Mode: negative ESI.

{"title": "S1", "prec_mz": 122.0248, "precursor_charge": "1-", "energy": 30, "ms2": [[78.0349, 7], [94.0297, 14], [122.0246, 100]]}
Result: Ion C6H4NO2-, likely [M-H]- of C6H5NO2; structure open. Retention time: 469 s.
Peaks: 122.0246 C6H4NO2- precursor; 94.0297 C5H4NO- loss of CO; 78.0349 C5H4N- loss of CO2
Possible structures for C6H5NO2 [M-H]- (probability): Isonicotinic acid, O=C(O)c1ccncc1, p=30%; nicotinic acid, O=C(O)c1cccnc1, p=18%; Picolinic acid, O=C(O)c1ccccn1, p=14%; 1,4-dihydrofuro[3,4-b]pyrrol-6-one, O=C1OCc2cc[nH]c21, p=7%; 3,4-dihydrofuro[3,2-b]pyrrol-2-one, O=C1Cc2[nH]ccc2O1, p=6%; none of these, p=25%

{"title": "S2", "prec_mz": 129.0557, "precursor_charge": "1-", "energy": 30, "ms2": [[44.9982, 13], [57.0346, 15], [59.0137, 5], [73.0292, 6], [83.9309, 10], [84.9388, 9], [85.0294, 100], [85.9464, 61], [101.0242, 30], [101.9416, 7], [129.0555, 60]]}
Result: Ion formula C6H9O3-; adduct and structure open. Retention time: 468 s.
Peaks: 129.0555 C6H9O3- precursor; 101.0242 C4H5O3- loss of C2H4; 85.0294 C4H5O2- loss of C2H4O; 73.0292 C3H5O2- loss of C3H4O; 59.0137 C2H3O2- loss of C4H6O; 57.0346 C3H5O- loss of C3H4O2; 44.9982 CHO2- loss of C5H8O

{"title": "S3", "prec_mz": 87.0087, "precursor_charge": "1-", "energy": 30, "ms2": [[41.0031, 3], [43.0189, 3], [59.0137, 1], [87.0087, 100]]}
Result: Ion formula C3H3O3-; adduct and structure open. Retention time: 468 s.
Peaks: 87.0087 C3H3O3- precursor; 59.0137 C2H3O2- loss of CO; 43.0189 C2H3O- loss of CO2; 41.0031 C2HO- loss of CH2O2

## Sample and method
Species: Lacticaseibacillus casei
Mass spectrometer: Thermo Orbitrap Exploris 120
Treatment: hydrogen peroxide oxidative stress
Dose: 1.5 mM
Time: 2 hours
Medium: MRS
Genotype: wild type
Method: negative ion mode, reversed phase
Material: bacterial cells
Project: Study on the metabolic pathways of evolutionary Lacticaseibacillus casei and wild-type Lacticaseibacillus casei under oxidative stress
